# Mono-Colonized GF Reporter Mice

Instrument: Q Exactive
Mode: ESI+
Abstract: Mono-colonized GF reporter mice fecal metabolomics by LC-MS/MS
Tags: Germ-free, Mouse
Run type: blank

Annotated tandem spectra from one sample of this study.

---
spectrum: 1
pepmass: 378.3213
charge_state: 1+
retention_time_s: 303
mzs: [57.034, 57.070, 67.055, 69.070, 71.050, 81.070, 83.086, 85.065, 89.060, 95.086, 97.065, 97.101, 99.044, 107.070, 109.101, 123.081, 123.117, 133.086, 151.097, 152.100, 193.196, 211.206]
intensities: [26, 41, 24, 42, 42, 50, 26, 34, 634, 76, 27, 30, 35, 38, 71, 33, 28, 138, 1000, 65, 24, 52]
Ion C20H44NO5+, likely [M+NH4]+ of C20H40O5; structure open. Confidence 0.93.
Peak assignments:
  151.097 C6H15O4+
  109.101 C8H13+
  95.086 C7H11+
  81.070 C6H9+
  71.050 C4H7O+
  69.070 C5H9+
  57.070 C4H9+

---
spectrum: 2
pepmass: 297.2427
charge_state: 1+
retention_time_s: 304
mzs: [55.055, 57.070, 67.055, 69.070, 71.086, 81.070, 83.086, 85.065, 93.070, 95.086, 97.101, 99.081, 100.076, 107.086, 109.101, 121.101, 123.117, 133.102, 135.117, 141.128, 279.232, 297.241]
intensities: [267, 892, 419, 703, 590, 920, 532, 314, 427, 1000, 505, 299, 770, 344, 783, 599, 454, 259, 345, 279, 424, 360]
Composition C18H33O3+; not identified further. Confidence 1.00.
Peak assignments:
  297.241 C18H33O3+ (precursor)
  279.232 C18H31O2+ loss of H2O
  141.128 C9H17O+
  135.117 C10H15+
  133.102 C10H13+
  123.117 C9H15+
  109.101 C8H13+
  107.086 C8H11+
  99.081 C6H11O+
  97.101 C7H13+
  95.086 C7H11+
  93.070 C7H9+
  85.065 C5H9O+
  83.086 C6H11+
  81.070 C6H9+
  71.086 C5H11+
  69.070 C5H9+
  67.055 C5H7+
  57.070 C4H9+
  55.055 C4H7+

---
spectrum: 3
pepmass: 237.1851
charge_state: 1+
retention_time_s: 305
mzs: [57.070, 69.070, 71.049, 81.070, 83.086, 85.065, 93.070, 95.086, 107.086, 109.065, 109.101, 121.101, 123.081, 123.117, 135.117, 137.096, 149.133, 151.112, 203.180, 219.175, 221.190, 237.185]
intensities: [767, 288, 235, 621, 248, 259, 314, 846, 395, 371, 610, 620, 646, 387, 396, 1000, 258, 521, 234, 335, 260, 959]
Composition C15H25O2+; not identified further. Confidence 1.00.
Peak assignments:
  237.185 C15H25O2+ (precursor)
  219.175 C15H23O+ loss of H2O
  151.112 C10H15O+ loss of C5H10O
  149.133 C11H17+ loss of C4H8O2
  137.096 C9H13O+
  135.117 C10H15+
  123.117 C9H15+
  123.081 C8H11O+
  109.101 C8H13+
  109.065 C7H9O+
  107.086 C8H11+
  95.086 C7H11+
  93.070 C7H9+
  85.065 C5H9O+
  83.086 C6H11+
  81.070 C6H9+
  71.049 C4H7O+
  69.070 C5H9+
  57.070 C4H9+

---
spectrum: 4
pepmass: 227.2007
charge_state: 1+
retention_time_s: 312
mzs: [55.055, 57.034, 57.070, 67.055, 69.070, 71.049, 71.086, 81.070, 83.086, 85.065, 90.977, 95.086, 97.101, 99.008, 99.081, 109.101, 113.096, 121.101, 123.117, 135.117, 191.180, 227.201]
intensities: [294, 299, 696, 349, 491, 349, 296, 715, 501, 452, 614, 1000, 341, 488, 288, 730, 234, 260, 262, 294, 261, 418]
Ion C14H27O2+, likely [M+H]+ of C14H26O2; structure open. Confidence 0.94.
Peak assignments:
  227.201 C14H27O2+ (precursor)
  191.180 C14H23+ loss of 2 H2O
  123.117 C9H15+
  113.096 C7H13O+
  109.101 C8H13+
  99.081 C6H11O+
  97.101 C7H13+
  95.086 C7H11+
  85.065 C5H9O+
  83.086 C6H11+
  81.070 C6H9+
  71.086 C5H11+
  71.049 C4H7O+
  69.070 C5H9+
  67.055 C5H7+
  57.070 C4H9+
  57.034 C3H5O+
  55.055 C4H7+

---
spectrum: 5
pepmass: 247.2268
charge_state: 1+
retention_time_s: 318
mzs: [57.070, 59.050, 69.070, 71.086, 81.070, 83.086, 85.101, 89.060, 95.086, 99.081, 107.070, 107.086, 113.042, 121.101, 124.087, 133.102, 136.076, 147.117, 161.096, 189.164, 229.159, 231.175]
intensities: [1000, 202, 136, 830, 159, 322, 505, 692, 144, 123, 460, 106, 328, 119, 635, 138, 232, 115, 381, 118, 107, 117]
Ion C14H31O3+, likely [M+H]+ of C14H30O3; structure open. Likely class: Organooxygen compounds. Confidence 0.95.
Structure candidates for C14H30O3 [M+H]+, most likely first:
  2-(2-decoxyethoxy)ethanol, CCCCCCCCCCOCCOCCO 0.41
  not listed 0.59
Peak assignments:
  107.086 C8H11+
  107.070 C4H11O3+
  99.081 C6H11O+
  95.086 C7H11+
  85.101 C6H13+
  83.086 C6H11+
  81.070 C6H9+
  71.086 C5H11+
  69.070 C5H9+
  59.050 C3H7O+
  57.070 C4H9+

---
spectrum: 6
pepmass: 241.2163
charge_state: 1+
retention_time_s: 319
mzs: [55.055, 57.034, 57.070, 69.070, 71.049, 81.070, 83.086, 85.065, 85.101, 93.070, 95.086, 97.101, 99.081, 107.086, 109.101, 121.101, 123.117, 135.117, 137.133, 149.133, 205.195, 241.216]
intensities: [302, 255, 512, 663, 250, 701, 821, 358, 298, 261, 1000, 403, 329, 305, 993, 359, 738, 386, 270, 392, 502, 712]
Composition C15H29O2+; not identified further. Confidence 0.99.
Peak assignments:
  241.216 C15H29O2+ (precursor)
  205.195 C15H25+ loss of 2 H2O
  137.133 C10H17+
  123.117 C9H15+
  109.101 C8H13+
  107.086 C8H11+
  99.081 C6H11O+
  97.101 C7H13+
  95.086 C7H11+
  93.070 C7H9+
  85.101 C6H13+
  85.065 C5H9O+
  83.086 C6H11+
  81.070 C6H9+
  71.049 C4H7O+
  69.070 C5H9+
  57.070 C4H9+
  57.034 C3H5O+
  55.055 C4H7+

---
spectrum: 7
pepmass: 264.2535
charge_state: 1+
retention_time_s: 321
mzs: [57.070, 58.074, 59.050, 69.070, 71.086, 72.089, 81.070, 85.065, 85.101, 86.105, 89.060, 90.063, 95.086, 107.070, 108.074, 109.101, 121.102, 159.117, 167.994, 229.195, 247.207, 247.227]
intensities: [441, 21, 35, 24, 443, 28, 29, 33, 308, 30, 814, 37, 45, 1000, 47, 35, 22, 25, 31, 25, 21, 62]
Ion C14H34NO3+, likely [M+NH4]+ of C14H30O3; structure open. Confidence 0.97.
Structure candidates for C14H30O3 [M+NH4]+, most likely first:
  2-(2-decoxyethoxy)ethanol, CCCCCCCCCCOCCOCCO 0.24
  2-[2-(8-methylnonoxy)ethoxy]ethanol, CC(C)CCCCCCCOCCOCCO 0.08
  2-[2-(7-methylnonoxy)ethoxy]ethanol, CCC(C)CCCCCCOCCOCCO 0.04
  not listed 0.64
Peak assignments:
  247.227 C14H31O3+ loss of NH3
  107.070 C4H11O3+
  95.086 C7H11+
  85.101 C6H13+
  71.086 C5H11+
  57.070 C4H9+

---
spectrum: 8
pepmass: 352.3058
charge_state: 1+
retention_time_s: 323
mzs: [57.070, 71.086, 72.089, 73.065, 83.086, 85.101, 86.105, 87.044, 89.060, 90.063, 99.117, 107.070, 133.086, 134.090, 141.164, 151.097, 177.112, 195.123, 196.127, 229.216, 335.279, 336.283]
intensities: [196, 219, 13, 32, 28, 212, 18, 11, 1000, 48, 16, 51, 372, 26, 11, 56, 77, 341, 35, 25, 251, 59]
Ion C18H42NO5+, likely [M+NH4]+ of C18H38O5; structure open. Likely class: Organooxygen compounds. Confidence 0.97.
Structure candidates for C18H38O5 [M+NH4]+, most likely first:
  2-[2-[2-(2-decoxyethoxy)ethoxy]ethoxy]ethanol, CCCCCCCCCCOCCOCCOCCOCCO 0.37
  2-[2-[2-[2-(8-methylnonoxy)ethoxy]ethoxy]ethoxy]ethanol, CC(C)CCCCCCCOCCOCCOCCOCCO 0.05
  not listed 0.58
Peak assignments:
  335.279 C18H39O5+ loss of NH3
  195.123 C8H19O5+
  151.097 C6H15O4+
  107.070 C4H11O3+
  85.101 C6H13+
  71.086 C5H11+
  57.070 C4H9+

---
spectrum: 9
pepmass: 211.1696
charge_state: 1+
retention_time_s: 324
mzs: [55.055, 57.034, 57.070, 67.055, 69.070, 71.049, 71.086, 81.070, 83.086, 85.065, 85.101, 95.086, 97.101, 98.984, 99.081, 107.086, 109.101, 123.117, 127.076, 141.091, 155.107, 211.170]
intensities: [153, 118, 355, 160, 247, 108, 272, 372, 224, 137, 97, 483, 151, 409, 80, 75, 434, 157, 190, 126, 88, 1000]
Composition C13H23O2+; not identified further. Confidence 1.00.
Peak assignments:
  211.170 C13H23O2+ (precursor)
  155.107 C9H15O2+ loss of C4H8
  141.091 C8H13O2+ loss of C5H10
  127.076 C7H11O2+ loss of C6H12
  123.117 C9H15+ loss of C4H8O2
  109.101 C8H13+
  107.086 C8H11+
  99.081 C6H11O+
  97.101 C7H13+
  95.086 C7H11+
  85.101 C6H13+
  85.065 C5H9O+
  83.086 C6H11+
  81.070 C6H9+
  71.086 C5H11+
  71.049 C4H7O+
  69.070 C5H9+
  67.055 C5H7+
  57.070 C4H9+
  57.034 C3H5O+
  55.055 C4H7+

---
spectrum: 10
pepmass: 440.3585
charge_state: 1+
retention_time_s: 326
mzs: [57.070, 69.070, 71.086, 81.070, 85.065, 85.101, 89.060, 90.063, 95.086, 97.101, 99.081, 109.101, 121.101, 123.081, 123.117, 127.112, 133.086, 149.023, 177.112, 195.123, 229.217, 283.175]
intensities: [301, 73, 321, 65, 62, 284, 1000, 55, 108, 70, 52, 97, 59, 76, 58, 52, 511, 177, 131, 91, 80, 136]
Ion C22H50NO7+, likely [M+NH4]+ of C22H46O7; structure open. Likely class: Organooxygen compounds. Confidence 0.94.
Structure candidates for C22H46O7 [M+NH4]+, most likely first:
  CCCCCCCCCCOCCOCCOCCOCCOCCOCCO 0.43
  CC(C)CCCCCCCOCCOCCOCCOCCOCCOCCO 0.04
  not listed 0.53
Peak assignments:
  283.175 C12H27O7+
  229.217 C14H29O2+
  195.123 C8H19O5+
  177.112 C8H17O4+
  133.086 C6H13O3+
  127.112 C8H15O+
  123.117 C9H15+
  123.081 C8H11O+
  109.101 C8H13+
  99.081 C6H11O+
  97.101 C7H13+
  95.086 C7H11+
  89.060 C4H9O2+
  85.101 C6H13+
  85.065 C5H9O+
  81.070 C6H9+
  71.086 C5H11+
  69.070 C5H9+
  57.070 C4H9+

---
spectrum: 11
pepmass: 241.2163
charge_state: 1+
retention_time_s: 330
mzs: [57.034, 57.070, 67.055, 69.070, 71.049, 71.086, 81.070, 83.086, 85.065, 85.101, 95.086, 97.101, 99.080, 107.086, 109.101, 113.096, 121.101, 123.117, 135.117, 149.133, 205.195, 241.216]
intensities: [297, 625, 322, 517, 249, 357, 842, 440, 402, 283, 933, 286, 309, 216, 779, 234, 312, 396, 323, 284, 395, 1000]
Composition C15H29O2+; not identified further. Confidence 0.99.
Peak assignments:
  241.216 C15H29O2+ (precursor)
  205.195 C15H25+ loss of 2 H2O
  123.117 C9H15+
  113.096 C7H13O+
  109.101 C8H13+
  107.086 C8H11+
  99.080 C6H11O+
  97.101 C7H13+
  95.086 C7H11+
  85.101 C6H13+
  85.065 C5H9O+
  83.086 C6H11+
  81.070 C6H9+
  71.086 C5H11+
  71.049 C4H7O+
  69.070 C5H9+
  67.055 C5H7+
  57.070 C4H9+
  57.034 C3H5O+

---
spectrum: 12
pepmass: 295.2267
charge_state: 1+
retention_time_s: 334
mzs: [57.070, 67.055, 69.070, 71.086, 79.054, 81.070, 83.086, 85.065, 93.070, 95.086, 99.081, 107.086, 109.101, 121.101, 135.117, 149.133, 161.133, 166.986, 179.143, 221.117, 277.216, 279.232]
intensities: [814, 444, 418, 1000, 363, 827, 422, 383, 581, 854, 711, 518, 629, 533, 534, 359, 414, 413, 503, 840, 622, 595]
Composition C18H31O3+; not identified further. Confidence 1.00.
Peak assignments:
  277.216 C18H29O2+ loss of H2O
  179.143 C12H19O+
  161.133 C12H17+
  149.133 C11H17+
  135.117 C10H15+
  109.101 C8H13+
  107.086 C8H11+
  99.081 C6H11O+
  95.086 C7H11+
  93.070 C7H9+
  85.065 C5H9O+
  83.086 C6H11+
  81.070 C6H9+
  79.054 C6H7+
  71.086 C5H11+
  69.070 C5H9+
  67.055 C5H7+
  57.070 C4H9+

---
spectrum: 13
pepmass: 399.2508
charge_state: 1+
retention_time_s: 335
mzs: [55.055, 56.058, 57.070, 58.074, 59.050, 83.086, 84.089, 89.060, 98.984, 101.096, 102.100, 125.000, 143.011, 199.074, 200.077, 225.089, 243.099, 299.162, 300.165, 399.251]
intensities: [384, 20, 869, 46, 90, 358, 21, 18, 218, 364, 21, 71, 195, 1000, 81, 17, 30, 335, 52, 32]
C18H39O7P, seen as [M+H]+; assigned to Tri(butoxyethyl)phosphate, CCCCOCCOP(=O)(OCCOCCCC)OCCOCCCC. Likely class: Organic phosphoric acids and derivatives. Confidence 0.97.
Structure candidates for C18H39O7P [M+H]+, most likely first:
  Tri(butoxyethyl)phosphate, CCCCOCCOP(=O)(OCCOCCCC)OCCOCCCC 0.97
  not listed 0.03
Peak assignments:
  399.251 C18H40O7P+ (precursor)
  299.162 C12H28O6P+ (piece *OP(=O)(OCCOCCCC)OCCOCCCC)
  199.074 C6H16O5P+
  143.011 C2H8O5P+
  125.000 C2H6O4P+
  101.096 C6H13O+ (piece *CCOCCCC)
  98.984 H4O4P+
  83.086 C6H11+
  59.050 C3H7O+
  57.070 C4H9+ (piece *CCCC)
  55.055 C4H7+

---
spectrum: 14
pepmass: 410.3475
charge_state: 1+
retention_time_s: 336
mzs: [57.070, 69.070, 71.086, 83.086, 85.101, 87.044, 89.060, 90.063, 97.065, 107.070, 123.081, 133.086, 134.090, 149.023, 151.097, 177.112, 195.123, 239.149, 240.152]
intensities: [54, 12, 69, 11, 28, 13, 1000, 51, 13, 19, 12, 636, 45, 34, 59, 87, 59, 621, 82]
Ion C21H48NO6+, likely [M+NH4]+ of C21H44O6; structure open. Likely class: Organooxygen compounds. Confidence 0.98.
Structure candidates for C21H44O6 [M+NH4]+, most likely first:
  2-[2-[2-[2-(2-undecoxyethoxy)ethoxy]ethoxy]ethoxy]ethanol, CCCCCCCCCCCOCCOCCOCCOCCOCCO 0.43
  CCCCCCCCCC(C)OCCOCCOCCOCCOCCO 0.19
  CCCCCCCCC(CC)OCCOCCOCCOCCOCCO 0.06
  not listed 0.32
Peak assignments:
  239.149 C10H23O6+
  195.123 C8H19O5+
  151.097 C6H15O4+
  71.086 C5H11+
  57.070 C4H9+

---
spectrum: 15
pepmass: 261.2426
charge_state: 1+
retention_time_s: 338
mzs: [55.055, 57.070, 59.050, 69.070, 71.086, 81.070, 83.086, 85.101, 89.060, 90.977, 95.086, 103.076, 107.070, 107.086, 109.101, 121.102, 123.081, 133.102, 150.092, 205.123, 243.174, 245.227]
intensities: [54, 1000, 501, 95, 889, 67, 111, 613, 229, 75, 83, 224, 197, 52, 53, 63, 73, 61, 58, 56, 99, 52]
Ion C15H33O3+, likely [M+H]+ of C15H32O3; structure open. Confidence 0.96.
Peak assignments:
  109.101 C8H13+
  107.086 C8H11+
  107.070 C4H11O3+
  103.076 C5H11O2+
  95.086 C7H11+
  85.101 C6H13+
  83.086 C6H11+
  81.070 C6H9+
  71.086 C5H11+
  69.070 C5H9+
  59.050 C3H7O+
  57.070 C4H9+
  55.055 C4H7+

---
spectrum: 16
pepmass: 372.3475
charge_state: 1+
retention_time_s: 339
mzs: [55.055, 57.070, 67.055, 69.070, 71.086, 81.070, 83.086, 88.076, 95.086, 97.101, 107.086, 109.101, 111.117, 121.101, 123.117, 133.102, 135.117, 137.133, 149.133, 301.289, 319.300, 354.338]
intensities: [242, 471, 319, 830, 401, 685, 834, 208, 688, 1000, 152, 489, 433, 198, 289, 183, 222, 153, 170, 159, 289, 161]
Composition C22H46NO3+; not identified further. Confidence 0.99.
Peak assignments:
  354.338 C22H44NO2+ loss of H2O
  319.300 C22H39O+ loss of 2 H2O + NH3
  301.289 C22H37+ loss of H9NO3
  149.133 C11H17+
  137.133 C10H17+
  135.117 C10H15+
  133.102 C10H13+
  123.117 C9H15+
  111.117 C8H15+
  109.101 C8H13+
  107.086 C8H11+
  97.101 C7H13+
  95.086 C7H11+
  83.086 C6H11+
  81.070 C6H9+
  71.086 C5H11+
  69.070 C5H9+
  67.055 C5H7+
  57.070 C4H9+
  55.055 C4H7+

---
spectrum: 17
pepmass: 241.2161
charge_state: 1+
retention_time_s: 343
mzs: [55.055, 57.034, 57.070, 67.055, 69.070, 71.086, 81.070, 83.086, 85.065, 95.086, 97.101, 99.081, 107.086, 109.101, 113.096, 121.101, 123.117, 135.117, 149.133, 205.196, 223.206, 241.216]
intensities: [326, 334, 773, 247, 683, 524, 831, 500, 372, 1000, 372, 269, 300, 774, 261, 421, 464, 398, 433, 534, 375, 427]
Composition C15H29O2+; not identified further. Confidence 0.99.
Peak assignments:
  241.216 C15H29O2+ (precursor)
  223.206 C15H27O+ loss of H2O
  205.196 C15H25+ loss of 2 H2O
  123.117 C9H15+
  113.096 C7H13O+
  109.101 C8H13+
  107.086 C8H11+
  99.081 C6H11O+
  97.101 C7H13+
  95.086 C7H11+
  85.065 C5H9O+
  83.086 C6H11+
  81.070 C6H9+
  71.086 C5H11+
  69.070 C5H9+
  67.055 C5H7+
  57.070 C4H9+
  57.034 C3H5O+
  55.055 C4H7+

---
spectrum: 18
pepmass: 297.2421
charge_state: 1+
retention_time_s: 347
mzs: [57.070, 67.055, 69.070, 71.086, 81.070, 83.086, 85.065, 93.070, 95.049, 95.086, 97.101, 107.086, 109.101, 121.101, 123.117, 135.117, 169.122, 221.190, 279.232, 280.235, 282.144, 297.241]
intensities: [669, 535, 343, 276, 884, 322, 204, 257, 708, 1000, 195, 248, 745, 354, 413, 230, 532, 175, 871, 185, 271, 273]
Composition C18H33O3+; not identified further. Confidence 1.00.
Peak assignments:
  297.241 C18H33O3+ (precursor)
  279.232 C18H31O2+ loss of H2O
  221.190 C15H25O+ loss of C3H8O2
  169.122 C10H17O2+
  135.117 C10H15+
  123.117 C9H15+
  109.101 C8H13+
  107.086 C8H11+
  97.101 C7H13+
  95.086 C7H11+
  95.049 C6H7O+
  93.070 C7H9+
  85.065 C5H9O+
  83.086 C6H11+
  81.070 C6H9+
  71.086 C5H11+
  69.070 C5H9+
  67.055 C5H7+
  57.070 C4H9+

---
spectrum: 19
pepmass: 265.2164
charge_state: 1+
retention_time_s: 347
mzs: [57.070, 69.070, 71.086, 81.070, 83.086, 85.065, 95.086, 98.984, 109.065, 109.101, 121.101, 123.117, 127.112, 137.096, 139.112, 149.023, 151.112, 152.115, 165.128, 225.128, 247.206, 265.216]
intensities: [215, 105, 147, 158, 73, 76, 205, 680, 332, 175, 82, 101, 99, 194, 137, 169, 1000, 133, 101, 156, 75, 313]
Composition C17H29O2+; not identified further. Confidence 0.99.
Peak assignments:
  265.216 C17H29O2+ (precursor)
  247.206 C17H27O+ loss of H2O
  165.128 C11H17O+
  151.112 C10H15O+
  139.112 C9H15O+
  137.096 C9H13O+
  127.112 C8H15O+
  123.117 C9H15+
  109.101 C8H13+
  109.065 C7H9O+
  95.086 C7H11+
  85.065 C5H9O+
  83.086 C6H11+
  81.070 C6H9+
  71.086 C5H11+
  69.070 C5H9+
  57.070 C4H9+

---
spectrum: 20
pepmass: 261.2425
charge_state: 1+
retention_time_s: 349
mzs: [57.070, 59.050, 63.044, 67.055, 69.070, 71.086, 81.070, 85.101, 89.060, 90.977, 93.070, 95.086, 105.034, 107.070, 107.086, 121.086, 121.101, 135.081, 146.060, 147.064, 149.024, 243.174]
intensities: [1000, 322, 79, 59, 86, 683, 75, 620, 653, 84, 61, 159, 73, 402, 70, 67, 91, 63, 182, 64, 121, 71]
Ion C15H33O3+, likely [M+H]+ of C15H32O3; structure open. Likely class: Organooxygen compounds. Confidence 0.96.
Structure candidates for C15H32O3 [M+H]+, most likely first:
  2-(2-undecoxyethoxy)ethanol, CCCCCCCCCCCOCCOCCO 0.43
  not listed 0.57
Peak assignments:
  107.086 C8H11+
  107.070 C4H11O3+
  95.086 C7H11+
  93.070 C7H9+
  85.101 C6H13+
  81.070 C6H9+
  71.086 C5H11+
  69.070 C5H9+
  67.055 C5H7+
  63.044 C2H7O2+
  59.050 C3H7O+
  57.070 C4H9+

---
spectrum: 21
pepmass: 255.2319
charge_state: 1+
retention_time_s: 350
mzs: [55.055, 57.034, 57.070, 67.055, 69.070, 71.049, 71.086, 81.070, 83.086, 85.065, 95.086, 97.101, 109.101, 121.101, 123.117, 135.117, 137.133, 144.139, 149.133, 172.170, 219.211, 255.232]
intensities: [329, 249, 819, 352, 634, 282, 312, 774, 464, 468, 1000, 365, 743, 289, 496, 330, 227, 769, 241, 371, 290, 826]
Composition C16H31O2+; not identified further. Likely class: Fatty Acyls. Confidence 1.00.
Peak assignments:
  255.232 C16H31O2+ (precursor)
  219.211 C16H27+ loss of 2 H2O
  137.133 C10H17+
  135.117 C10H15+
  123.117 C9H15+
  109.101 C8H13+
  97.101 C7H13+
  95.086 C7H11+
  85.065 C5H9O+
  83.086 C6H11+
  81.070 C6H9+
  71.086 C5H11+
  71.049 C4H7O+
  69.070 C5H9+
  67.055 C5H7+
  57.070 C4H9+
  57.034 C3H5O+
  55.055 C4H7+

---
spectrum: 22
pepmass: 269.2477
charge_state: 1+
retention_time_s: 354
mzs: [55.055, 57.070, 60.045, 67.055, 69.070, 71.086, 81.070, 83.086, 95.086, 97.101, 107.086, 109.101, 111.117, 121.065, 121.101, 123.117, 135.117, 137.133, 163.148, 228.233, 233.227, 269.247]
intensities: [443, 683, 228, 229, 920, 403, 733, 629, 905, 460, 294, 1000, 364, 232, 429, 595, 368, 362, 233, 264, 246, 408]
Composition C17H33O2+; not identified further. Confidence 1.00.
Peak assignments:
  269.247 C17H33O2+ (precursor)
  233.227 C17H29+ loss of 2 H2O
  137.133 C10H17+
  135.117 C10H15+
  123.117 C9H15+
  111.117 C8H15+
  109.101 C8H13+
  107.086 C8H11+
  97.101 C7H13+
  95.086 C7H11+
  83.086 C6H11+
  81.070 C6H9+
  71.086 C5H11+
  69.070 C5H9+
  67.055 C5H7+
  57.070 C4H9+
  55.055 C4H7+

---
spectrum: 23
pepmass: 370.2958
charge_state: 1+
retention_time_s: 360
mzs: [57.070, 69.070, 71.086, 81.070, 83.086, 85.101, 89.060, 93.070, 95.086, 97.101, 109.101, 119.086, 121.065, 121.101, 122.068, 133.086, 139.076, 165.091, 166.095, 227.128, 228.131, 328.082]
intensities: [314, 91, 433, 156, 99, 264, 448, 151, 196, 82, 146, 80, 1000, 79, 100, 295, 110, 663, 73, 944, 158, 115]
Ion C21H40NO4+, likely [M+NH4]+ of C21H36O4; structure open. Likely class: Phenol ethers. Confidence 0.94.
Structure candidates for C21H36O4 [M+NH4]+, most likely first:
  CCCCCCC(C)(C)c1ccc(OCCOCCOCCO)cc1 0.30
  not listed 0.70
Peak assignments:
  227.128 C12H19O4+
  165.091 C10H13O2+
  139.076 C8H11O2+
  121.065 C8H9O+
  119.086 C9H11+
  109.101 C8H13+
  97.101 C7H13+
  95.086 C7H11+
  93.070 C7H9+
  85.101 C6H13+
  83.086 C6H11+
  81.070 C6H9+
  71.086 C5H11+
  69.070 C5H9+
  57.070 C4H9+

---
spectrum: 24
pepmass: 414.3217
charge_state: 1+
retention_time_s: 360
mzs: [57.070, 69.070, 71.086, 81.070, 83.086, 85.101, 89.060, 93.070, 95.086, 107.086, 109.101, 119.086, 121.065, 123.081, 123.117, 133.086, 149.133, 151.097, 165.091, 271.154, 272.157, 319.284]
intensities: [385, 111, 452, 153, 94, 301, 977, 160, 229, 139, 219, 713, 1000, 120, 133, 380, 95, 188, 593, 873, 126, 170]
Ion C23H44NO5+, likely [M+NH4]+ of C23H40O5; structure open. Confidence 0.92.
Structure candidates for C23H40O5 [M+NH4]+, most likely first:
  nonoxynol 4, CCCCCCCCCc1ccc(OCCOCCOCCOCCO)cc1 0.08
  CCCCCCC(C)(C)c1ccc(OCCOCCOCCOCCO)cc1 0.05
  not listed 0.87
Peak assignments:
  319.284 C18H39O4+ loss of C5H5NO
  271.154 C14H23O5+
  165.091 C10H13O2+
  151.097 C6H15O4+
  149.133 C11H17+
  123.117 C9H15+
  123.081 C8H11O+
  121.065 C8H9O+
  119.086 C9H11+
  109.101 C8H13+
  107.086 C8H11+
  95.086 C7H11+
  93.070 C7H9+
  85.101 C6H13+
  83.086 C6H11+
  81.070 C6H9+
  71.086 C5H11+
  69.070 C5H9+
  57.070 C4H9+

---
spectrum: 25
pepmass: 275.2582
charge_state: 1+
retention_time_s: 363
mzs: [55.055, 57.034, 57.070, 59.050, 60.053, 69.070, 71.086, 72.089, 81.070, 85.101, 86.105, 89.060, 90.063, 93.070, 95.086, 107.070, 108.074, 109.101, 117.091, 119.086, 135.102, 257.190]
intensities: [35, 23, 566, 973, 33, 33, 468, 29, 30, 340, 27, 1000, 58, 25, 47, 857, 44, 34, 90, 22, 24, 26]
Ion C16H35O3+, likely [M+H]+ of C16H34O3; structure open. Likely class: Organooxygen compounds. Confidence 0.95.
Structure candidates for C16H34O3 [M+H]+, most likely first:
  2-(2-dodecoxyethoxy)ethanol, CCCCCCCCCCCCOCCOCCO 0.41
  3-dodecoxy-2-methoxypropan-1-ol, CCCCCCCCCCCCOCC(CO)OC 0.13
  6-(6-hydroxy-5,5-dimethylhexoxy)-2,2-dimethylhexan-1-ol, CC(C)(CO)CCCCOCCCCC(C)(C)CO 0.04
  not listed 0.42
Peak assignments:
  117.091 C6H13O2+
  107.070 C4H11O3+
  95.086 C7H11+
  85.101 C6H13+
  71.086 C5H11+
  59.050 C3H7O+
  57.070 C4H9+
